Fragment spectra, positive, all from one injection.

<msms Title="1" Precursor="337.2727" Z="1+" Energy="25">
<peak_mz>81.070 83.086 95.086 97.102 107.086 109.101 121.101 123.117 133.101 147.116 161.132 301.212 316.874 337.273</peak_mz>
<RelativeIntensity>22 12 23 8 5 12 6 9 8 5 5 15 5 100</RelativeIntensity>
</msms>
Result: The ion is C21H37O3+. May be an in-source fragment. Estimated probability 1.00. Eluted at 367 s.

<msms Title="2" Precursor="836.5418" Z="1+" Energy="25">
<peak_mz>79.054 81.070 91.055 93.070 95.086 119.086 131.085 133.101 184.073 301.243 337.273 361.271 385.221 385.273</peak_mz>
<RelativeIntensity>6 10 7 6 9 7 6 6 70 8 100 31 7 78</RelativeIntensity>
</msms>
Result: The ion is C46H79NO10P+. Class: Glycerophospholipids. Estimated probability 0.95. Eluted at 370 s.

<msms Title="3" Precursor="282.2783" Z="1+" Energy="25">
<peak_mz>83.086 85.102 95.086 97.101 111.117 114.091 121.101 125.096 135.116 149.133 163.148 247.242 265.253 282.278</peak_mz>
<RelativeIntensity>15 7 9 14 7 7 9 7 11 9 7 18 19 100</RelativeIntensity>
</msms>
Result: The precursor loses H3N (ammonia) to 265.253. [M+H]+ of C18H35NO. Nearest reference: FA 18:1 amide; the fit is partial. The chain is known only by its carbons and double bonds. Eluted at 369 s.

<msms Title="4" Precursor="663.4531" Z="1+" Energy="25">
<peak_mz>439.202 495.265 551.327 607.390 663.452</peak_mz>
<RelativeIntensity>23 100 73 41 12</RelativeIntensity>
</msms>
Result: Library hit: Tris(2,4-di-tert-butylphenyl)phosphate; C42H63O4P; [M+H]+; CC(C)(C)c1ccc(OP(=O)(Oc2ccc(C(C)(C)C)cc2C(C)(C)C)Oc2ccc(C(C)(C)C)cc2C(C)(C)C)c(C(C)(C)C)c1. Stereochemistry is not determined. Class: Organic acids and derivatives / Organic phosphoric acids and derivatives. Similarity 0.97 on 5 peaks. Eluted at 366 s.

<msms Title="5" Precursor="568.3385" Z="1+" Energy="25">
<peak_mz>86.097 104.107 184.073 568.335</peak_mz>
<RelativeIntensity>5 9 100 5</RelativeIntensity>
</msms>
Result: Lipid: LPC 22:6 (C30H50NO7P, [M+H]+). The chain is known only by its carbons and double bonds. Eluted at 367 s.

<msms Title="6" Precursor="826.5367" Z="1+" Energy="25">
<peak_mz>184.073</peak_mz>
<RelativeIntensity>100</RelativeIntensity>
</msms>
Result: [M+H]+ of PC 40:10, C48H76NO8P (rule-based lipid annotation). Eluted at 368 s.

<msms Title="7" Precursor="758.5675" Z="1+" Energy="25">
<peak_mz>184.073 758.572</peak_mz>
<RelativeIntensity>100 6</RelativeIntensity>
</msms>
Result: Lipid: PC 34:2 (C42H80NO8P, [M+H]+). Sum composition; the individual chains are not resolved. Eluted at 372 s.

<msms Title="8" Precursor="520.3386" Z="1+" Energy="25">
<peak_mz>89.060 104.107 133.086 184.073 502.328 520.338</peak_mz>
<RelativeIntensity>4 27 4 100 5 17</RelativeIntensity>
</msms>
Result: [M+H]+ of LPC 18:2, C26H50NO7P (rule-based lipid annotation). Eluted at 371 s.

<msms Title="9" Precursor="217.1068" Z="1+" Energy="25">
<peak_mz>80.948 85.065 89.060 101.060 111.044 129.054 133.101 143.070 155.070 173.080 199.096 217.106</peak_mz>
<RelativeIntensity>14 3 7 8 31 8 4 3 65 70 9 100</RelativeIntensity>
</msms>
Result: Unknown. Eluted at 378 s.

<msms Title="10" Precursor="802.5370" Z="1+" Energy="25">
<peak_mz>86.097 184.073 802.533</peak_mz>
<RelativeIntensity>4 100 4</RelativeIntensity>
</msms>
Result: Assigned ions: 184.073 C5H15NO4P+, 86.097 C5H12N+. Level 3: PC 38:8 | C46H76NO8P | [M+H]+. Only the total of carbons and double bonds is known. Eluted at 374 s.

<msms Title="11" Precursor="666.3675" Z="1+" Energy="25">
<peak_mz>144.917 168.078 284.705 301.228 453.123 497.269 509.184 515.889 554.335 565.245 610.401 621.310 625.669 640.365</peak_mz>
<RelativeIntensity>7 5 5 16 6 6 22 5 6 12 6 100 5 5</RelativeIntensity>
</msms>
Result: Not annotated. Eluted at 370 s.

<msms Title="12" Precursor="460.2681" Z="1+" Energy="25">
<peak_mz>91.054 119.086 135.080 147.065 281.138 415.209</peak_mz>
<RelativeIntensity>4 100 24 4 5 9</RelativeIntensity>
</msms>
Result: Unassigned. Eluted at 369 s.

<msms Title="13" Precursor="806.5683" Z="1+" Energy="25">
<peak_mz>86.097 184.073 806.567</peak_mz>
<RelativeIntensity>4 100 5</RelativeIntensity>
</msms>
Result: Fragments are those of a phosphatidylcholine. Mass fits PC 38:6, C46H80NO8P, as [M+H]+. Eluted at 366 s.

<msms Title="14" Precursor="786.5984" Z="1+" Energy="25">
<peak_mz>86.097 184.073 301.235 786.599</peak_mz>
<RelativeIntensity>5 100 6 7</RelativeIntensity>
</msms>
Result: [M+H]+ of PC 36:2, C44H84NO8P (rule-based lipid annotation). Eluted at 370 s.

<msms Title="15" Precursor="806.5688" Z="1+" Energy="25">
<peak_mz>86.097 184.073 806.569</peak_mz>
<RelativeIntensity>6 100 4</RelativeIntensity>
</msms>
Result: Fragments are those of a phosphatidylcholine. Mass fits PC 38:6, C46H80NO8P, as [M+H]+. Eluted at 374 s.

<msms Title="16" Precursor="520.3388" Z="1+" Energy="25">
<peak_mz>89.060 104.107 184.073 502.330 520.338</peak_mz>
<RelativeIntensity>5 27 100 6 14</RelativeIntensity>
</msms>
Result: Peaks explained: 502.330 C26H49NO6P+, 184.073 C5H15NO4P+, 104.107 C5H14NO+. LPC 18:2, C26H50NO7P, [M+H]+; lysophosphatidylcholine by its class-specific fragments. The chain is known only by its carbons and double bonds. Eluted at 377 s.

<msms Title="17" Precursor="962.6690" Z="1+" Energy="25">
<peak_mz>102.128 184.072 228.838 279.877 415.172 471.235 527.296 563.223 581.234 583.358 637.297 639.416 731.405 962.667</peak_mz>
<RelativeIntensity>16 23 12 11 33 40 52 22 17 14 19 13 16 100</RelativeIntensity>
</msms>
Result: Unassigned. Eluted at 365 s.

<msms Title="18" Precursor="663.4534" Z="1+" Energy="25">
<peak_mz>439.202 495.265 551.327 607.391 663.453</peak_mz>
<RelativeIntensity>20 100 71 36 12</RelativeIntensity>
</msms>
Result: Main product ions: 551.327 C34H48O4P+, 495.265 C30H40O4P+. C42H63O4P, seen as [M+H]+. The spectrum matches Tris(2,4-di-tert-butylphenyl)phosphate, CC(C)(C)c1ccc(OP(=O)(Oc2ccc(C(C)(C)C)cc2C(C)(C)C)Oc2ccc(C(C)(C)C)cc2C(C)(C)C)c(C(C)(C)C)c1 (MSI level 2). Compound class: Organic phosphoric acids and derivatives. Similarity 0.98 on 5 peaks. Eluted at 373 s.

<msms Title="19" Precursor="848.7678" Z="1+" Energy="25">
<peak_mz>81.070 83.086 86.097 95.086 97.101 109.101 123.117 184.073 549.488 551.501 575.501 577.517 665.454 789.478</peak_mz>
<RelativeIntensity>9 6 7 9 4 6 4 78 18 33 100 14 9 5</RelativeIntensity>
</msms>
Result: triacylglycerol; TG 50:2; C53H98O6; [M+NH4]+. Eluted at 366 s.

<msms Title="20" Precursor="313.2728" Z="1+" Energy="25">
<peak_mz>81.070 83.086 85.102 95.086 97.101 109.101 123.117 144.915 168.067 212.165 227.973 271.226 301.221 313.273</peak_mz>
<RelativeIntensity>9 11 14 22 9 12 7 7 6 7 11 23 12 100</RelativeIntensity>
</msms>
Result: Peaks explained: 271.226 C16H31O3+, 109.101 C8H13+, 97.101 C7H13+, 95.086 C7H11+, 85.102 C6H13+, 83.086 C6H11+. The ion is C19H37O3+. Class: Glycerolipids. May be an in-source fragment. Estimated probability 1.00. Eluted at 364 s.

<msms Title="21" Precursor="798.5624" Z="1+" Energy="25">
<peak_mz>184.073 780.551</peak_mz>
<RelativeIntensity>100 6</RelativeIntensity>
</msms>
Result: [M+H]+ of PC 36:4;O, C44H80NO9P. Estimated probability 0.98. Eluted at 370 s.

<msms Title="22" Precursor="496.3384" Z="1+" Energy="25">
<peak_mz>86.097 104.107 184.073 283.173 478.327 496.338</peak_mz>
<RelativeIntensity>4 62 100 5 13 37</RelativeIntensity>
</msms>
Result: Lipid: LPC 16:0 (C24H50NO7P, [M+H]+). Eluted at 376 s.

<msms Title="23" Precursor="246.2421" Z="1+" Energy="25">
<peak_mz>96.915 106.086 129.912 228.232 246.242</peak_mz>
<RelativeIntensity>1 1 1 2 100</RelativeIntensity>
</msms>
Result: The ion is C14H32NO2+. Estimated probability 0.94. Eluted at 367 s.
Candidates for C14H28O2 [M+NH4]+, with the chance of each: Myristic acid, CCCCCCCCCCCCCC(=O)O 30% | none of these 70%

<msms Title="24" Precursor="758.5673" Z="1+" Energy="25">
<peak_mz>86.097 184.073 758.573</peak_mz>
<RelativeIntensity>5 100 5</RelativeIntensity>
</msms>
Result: Fragments: 184.073 C5H15NO4P+, 86.097 C5H12N+. PC 34:2, C42H80NO8P, [M+H]+; phosphatidylcholine by its class-specific fragments. Only the total of carbons and double bonds is known. Eluted at 364 s.

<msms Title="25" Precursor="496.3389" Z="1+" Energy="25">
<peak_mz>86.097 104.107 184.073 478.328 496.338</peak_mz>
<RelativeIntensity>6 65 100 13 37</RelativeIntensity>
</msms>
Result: Fragments: 478.328 C24H49NO6P+, 184.073 C5H15NO4P+, 104.107 C5H14NO+, 86.097 C5H12N+. Lipid: LPC 16:0 (C24H50NO7P, [M+H]+). Branching and the place of the chain on the backbone are not determined. Eluted at 369 s.

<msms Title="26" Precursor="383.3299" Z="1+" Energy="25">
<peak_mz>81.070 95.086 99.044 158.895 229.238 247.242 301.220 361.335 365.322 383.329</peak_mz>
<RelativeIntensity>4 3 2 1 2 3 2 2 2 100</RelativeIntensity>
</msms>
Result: Main product ions: 365.322 C27H41+, 247.242 C18H31+, 95.086 C7H11+, 81.070 C6H9+. The ion is C27H43O+. Estimated probability 1.00. Eluted at 364 s.
Candidates, with the chance of each: 3,5-cholestadien-7-one, CC(C)CCCC(C)C1CCC2C3C(=O)C=C4C=CCCC4(C)C3CCC12C as [M+H]+ 28% | 7-Oxocholesterol, CC(C)CCCC(C)C1CCC2C3C(=O)C=C4CC(O)CCC4(C)C3CCC12C as [M+H-H2O]+ 13% | CC(C)CCCC(C)C1CCC2C3C(C=O)=C4C=CCCC4(C)C3CCC12C as [M+H]+ 7% | CC1=C(C#CC2=CCCC3(C)C2CCC3C(C)CCCC(C)C)CC(O)CC1 as [M+H]+ 5% | CC(C)CCCC(C)C1CCC2C3CC(=O)C4=CC=CCC4(C)C3CCC12C as [M+H]+ 3% | none of these 44%

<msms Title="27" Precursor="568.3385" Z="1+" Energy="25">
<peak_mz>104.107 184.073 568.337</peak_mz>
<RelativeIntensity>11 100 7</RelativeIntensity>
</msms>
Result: Fragment formulas: 184.073 C5H15NO4P+, 104.107 C5H14NO+. LPC 22:6, C30H50NO7P, [M+H]+; lysophosphatidylcholine by its class-specific fragments. The chain is known only by its carbons and double bonds. Eluted at 374 s.

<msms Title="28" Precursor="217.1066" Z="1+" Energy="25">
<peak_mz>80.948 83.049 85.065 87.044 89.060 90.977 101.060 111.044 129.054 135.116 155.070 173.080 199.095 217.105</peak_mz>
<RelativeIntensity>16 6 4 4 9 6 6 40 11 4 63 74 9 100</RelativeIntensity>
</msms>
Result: Unassigned. Eluted at 367 s.

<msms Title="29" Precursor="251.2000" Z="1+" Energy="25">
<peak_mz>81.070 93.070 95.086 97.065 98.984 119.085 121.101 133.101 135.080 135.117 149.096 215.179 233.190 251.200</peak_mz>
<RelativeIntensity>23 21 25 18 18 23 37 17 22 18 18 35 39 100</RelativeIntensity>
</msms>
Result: The ion is C16H27O2+. Estimated probability 1.00. Eluted at 371 s.

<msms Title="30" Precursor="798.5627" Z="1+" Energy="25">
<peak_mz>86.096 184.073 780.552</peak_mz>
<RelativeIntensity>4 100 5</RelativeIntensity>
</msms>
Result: Peaks explained: 780.552 C44H79NO8P+, 184.073 C5H15NO4P+, 86.096 C5H12N+. [M+H]+ of PC 36:4;O, C44H80NO9P. Estimated probability 0.97. Eluted at 379 s.

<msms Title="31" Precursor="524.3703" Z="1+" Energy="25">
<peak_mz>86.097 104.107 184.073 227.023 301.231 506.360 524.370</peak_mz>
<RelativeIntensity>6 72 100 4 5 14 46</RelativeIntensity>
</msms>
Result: LPC 18:0, C26H54NO7P, [M+H]+; lysophosphatidylcholine by its class-specific fragments. The spectrum gives chain length, not branching or attachment site. Eluted at 371 s.

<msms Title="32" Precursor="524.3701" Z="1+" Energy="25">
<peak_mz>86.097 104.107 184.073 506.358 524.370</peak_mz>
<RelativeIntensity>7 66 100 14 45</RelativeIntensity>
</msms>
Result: [M+H]+ of LPC 18:0, C26H54NO7P (rule-based lipid annotation). Eluted at 378 s.

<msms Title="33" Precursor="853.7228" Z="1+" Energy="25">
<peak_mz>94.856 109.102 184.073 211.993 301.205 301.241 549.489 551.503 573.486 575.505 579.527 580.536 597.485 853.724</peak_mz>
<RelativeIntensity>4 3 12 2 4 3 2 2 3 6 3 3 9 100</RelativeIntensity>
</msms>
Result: Not annotated. Eluted at 368 s.

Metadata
Source: Mus musculus
Mass spectrometer: Thermo Q Exactive Plus Orbitrap
Time: 3 h NAC
Genotype: wild type
Method: positive mode, reversed phase C18
Material: liver
Treatment: 24 h fasting then N-acetylcysteine
Run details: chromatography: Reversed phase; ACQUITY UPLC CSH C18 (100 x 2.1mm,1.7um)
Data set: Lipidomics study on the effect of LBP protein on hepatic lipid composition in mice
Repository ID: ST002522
